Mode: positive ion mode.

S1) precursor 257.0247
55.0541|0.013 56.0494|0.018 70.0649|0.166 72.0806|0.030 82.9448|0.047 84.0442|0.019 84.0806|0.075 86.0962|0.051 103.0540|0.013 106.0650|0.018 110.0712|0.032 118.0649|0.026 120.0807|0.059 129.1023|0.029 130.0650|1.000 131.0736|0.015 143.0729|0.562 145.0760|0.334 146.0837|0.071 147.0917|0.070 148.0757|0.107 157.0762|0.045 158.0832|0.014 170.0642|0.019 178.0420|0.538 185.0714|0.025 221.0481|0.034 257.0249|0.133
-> Best ion formula, uncertain: C11H11Cl2N2O+. Retention 2.5 min.
Peak assignments: 70.0649: C4H8N+ loss of C7H3Cl2NO | 82.9448: CHCl2+ loss of C10H10N2O | 84.0806: C5H10N+ loss of C6HCl2NO | 120.0807: C8H10N+ loss of C3HCl2NO | 130.0650: C9H8N+ loss of C2H3Cl2NO | 143.0729: C10H9N+• | 145.0760: C9H9N2+ loss of C2H2Cl2O | 147.0917: C9H11N2+ loss of C2Cl2O | 148.0757: C9H10NO+ loss of C2HCl2N | 157.0762: C10H9N2+ loss of CH2Cl2O | 178.0420: C10H9ClN+ loss of CH2ClNO | 257.0249: precursor

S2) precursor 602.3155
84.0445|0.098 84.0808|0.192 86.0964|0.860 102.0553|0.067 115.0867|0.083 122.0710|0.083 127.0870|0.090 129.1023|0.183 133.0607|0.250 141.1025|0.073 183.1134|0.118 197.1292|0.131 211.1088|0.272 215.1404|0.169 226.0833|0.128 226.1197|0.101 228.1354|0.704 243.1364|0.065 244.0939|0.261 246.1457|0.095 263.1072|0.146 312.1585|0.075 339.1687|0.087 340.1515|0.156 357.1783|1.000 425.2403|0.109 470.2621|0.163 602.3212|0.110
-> Likely formula C25H43N7O10 ([M+H]+, ion C25H44N7O10+). Class: Polypeptides. Retention 2.5 min.
Peak assignments: 84.0445: C4H6NO+ | 84.0808: C5H10N+ | 86.0964: C5H12N+ | 102.0553: C4H8NO2+ | 115.0867: C5H11N2O+ | 122.0710: C6H8N3+ | 127.0870: C6H11N2O+ | 129.1023: C6H13N2O+ | 133.0607: C4H9N2O3+ | 141.1025: C7H13N2O+ | 183.1134: C9H15N2O2+ | 197.1292: C10H17N2O2+ | 211.1088: C10H15N2O3+ | 243.1364: C12H15N6+ | 263.1072: C18H15O2+ | 340.1515: C15H22N3O6+ | 470.2621: C21H36N5O7+ loss of C4H8N2O3 | 602.3212: precursor

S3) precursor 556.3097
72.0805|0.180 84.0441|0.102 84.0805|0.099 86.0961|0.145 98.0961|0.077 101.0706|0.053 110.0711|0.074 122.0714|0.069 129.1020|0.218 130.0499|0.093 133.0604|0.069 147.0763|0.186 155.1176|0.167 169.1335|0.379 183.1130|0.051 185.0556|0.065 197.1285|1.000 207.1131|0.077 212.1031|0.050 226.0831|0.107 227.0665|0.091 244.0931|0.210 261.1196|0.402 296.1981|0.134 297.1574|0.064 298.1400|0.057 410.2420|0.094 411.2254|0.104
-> Likely formula C24H41N7O8 ([M+H]+, ion C24H42N7O8+). Retention 2.5 min.
Peak assignments: 72.0805: C4H10N+ | 84.0441: C4H6NO+ | 84.0805: C5H10N+ | 86.0961: C5H12N+ | 98.0961: C6H12N+ | 101.0706: C4H9N2O+ | 110.0711: C5H8N3+ | 122.0714: C6H8N3+ | 129.1020: C6H13N2O+ | 130.0499: C5H8NO3+ | 133.0604: C4H9N2O3+ | 147.0763: C5H11N2O3+ | 155.1176: C8H15N2O+ | 169.1335: C9H17N2O+ | 183.1130: C9H15N2O2+ | 185.0556: C7H9N2O4+ | 197.1285: C10H17N2O2+ | 207.1131: C11H15N2O2+ | 212.1031: C9H14N3O3+ | 227.0665: C9H11N2O5+ | 244.0931: C9H14N3O5+ | 261.1196: C9H17N4O5+

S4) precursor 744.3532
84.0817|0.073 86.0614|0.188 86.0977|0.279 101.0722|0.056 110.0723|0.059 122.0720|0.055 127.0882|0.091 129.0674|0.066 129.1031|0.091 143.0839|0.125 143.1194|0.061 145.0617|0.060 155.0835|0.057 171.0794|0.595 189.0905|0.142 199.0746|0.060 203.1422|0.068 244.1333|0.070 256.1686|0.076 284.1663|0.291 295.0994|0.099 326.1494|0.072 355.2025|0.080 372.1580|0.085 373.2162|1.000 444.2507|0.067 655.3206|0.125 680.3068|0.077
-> Unknown. Retention 2.5 min.

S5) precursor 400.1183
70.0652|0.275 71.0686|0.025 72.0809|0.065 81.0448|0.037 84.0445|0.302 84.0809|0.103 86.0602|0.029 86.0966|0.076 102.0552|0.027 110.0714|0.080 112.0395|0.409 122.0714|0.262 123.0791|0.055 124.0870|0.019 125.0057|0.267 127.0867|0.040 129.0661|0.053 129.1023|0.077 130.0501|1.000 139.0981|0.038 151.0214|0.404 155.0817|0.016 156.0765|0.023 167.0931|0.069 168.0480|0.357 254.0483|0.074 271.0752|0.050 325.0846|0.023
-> Likely formula C16H21N3O7S ([M+H]+, ion C16H22N3O7S+). Retention 2.5 min.
Possible structures for C16H21N3O7S [M+H]+ (probability): NC(CCC(=O)NC(CSc1ccc(O)cc1)C(=O)NCC(=O)O)C(=O)O (in silico) (0.12) | NC(CCC(=O)NC(CSc1ccccc1O)C(=O)NCC(=O)O)C(=O)O (in silico) (0.07) | NC(CCC(=O)NC(CSc1cccc(O)c1)C(=O)NCC(=O)O)C(=O)O (in silico) (0.03) | none of these (0.78)
Peak assignments: 70.0652: C4H8N+ | 72.0809: C4H10N+ | 84.0445: C4H6NO+ | 84.0809: C5H10N+ | 86.0966: C5H12N+ | 110.0714: C5H8N3+ | 112.0395: C5H6NO2+ | 122.0714: C6H8N3+ | 125.0057: C6H5OS+ | 127.0867: C6H11N2O+ | 129.0661: C5H9N2O2+ | 129.1023: C6H13N2O+ | 130.0501: C5H8NO3+ | 151.0214: C8H7OS+ | 168.0480: C8H10NOS+ | 254.0483: C11H12NO4S+ loss of C5H10N2O3 | 271.0752: C11H15N2O4S+ loss of C5H7NO3

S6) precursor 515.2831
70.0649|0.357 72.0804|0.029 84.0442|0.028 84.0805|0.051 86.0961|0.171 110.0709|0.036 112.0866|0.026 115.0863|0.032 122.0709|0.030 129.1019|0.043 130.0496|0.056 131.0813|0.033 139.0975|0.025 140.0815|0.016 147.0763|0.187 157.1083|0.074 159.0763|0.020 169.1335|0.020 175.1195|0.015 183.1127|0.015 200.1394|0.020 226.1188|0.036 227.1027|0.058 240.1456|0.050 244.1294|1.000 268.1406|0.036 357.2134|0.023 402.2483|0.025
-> Ion formula C22H39N6O8+; adduct and structure open. Retention 2.5 min.
Peak assignments: 70.0649: C4H8N+ | 84.0805: C5H10N+ | 86.0961: C5H12N+ | 129.1019: C6H13N2O+ | 130.0496: C5H8NO3+ | 147.0763: C5H11N2O3+ | 157.1083: C6H13N4O+ | 227.1027: C10H15N2O4+ | 240.1456: C10H18N5O2+ | 244.1294: C10H18N3O4+

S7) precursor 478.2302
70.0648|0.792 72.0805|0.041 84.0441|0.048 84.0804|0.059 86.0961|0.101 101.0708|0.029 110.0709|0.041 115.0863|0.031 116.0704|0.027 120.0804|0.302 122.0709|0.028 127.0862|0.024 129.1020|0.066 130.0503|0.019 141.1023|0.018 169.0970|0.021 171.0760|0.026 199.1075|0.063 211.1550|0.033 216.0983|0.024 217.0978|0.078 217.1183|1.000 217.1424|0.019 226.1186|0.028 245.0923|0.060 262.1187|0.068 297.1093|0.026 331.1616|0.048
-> Likely formula C22H31N5O7 ([M+H]+, ion C22H32N5O7+). Class: Polypeptides. Retention 2.5 min.
Possible structures for C22H31N5O7 [M+H]+ (probability): CC(O)C(NC(=O)C1CCCN1C(=O)C(CC(N)=O)NC(=O)C(N)Cc1ccccc1)C(=O)O (in silico) (0.20) | none of these (0.80)
Peak assignments: 70.0648: C4H8N+ | 72.0805: C4H10N+ | 84.0441: C4H6NO+ | 84.0804: C5H10N+ | 86.0961: C5H12N+ | 110.0709: C5H8N3+ | 120.0804: C8H10N+ | 129.1020: C6H13N2O+ | 199.1075: C9H15N2O3+ | 217.0978: C12H13N2O2+ | 217.1183: C9H17N2O4+ | 245.0923: C13H13N2O3+ | 262.1187: C13H16N3O3+ | 331.1616: C13H23N4O6+ loss of C9H9NO

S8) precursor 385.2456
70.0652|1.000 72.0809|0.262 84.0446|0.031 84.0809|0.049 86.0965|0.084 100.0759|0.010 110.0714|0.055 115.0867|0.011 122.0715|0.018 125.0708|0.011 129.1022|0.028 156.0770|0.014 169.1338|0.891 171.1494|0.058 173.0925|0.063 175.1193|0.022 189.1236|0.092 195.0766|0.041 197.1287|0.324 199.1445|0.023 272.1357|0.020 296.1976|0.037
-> Likely formula C18H32N4O5 ([M+H]+, ion C18H33N4O5+). Class: Polypeptides. Retention 2.5 min.
Peak assignments: 70.0652: C4H8N+ | 72.0809: C4H10N+ | 84.0809: C5H10N+ | 86.0965: C5H12N+ | 110.0714: C5H8N3+ | 169.1338: C9H17N2O+ | 171.1494: C9H19N2O+ | 173.0925: C7H13N2O3+ | 189.1236: C8H17N2O3+ loss of C10H16N2O2 | 195.0766: C9H11N2O3+ loss of C9H22N2O2 | 197.1287: C10H17N2O2+ loss of C8H16N2O3

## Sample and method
Organism or sample type: Escherichia coli
Mass spectrometer: Orbitrap ID-X
Preparation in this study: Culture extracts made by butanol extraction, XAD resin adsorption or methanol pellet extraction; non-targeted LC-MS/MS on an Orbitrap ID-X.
Extract: XAD resin
Method: Orbitrap ID-X LC-MS/MS
Title: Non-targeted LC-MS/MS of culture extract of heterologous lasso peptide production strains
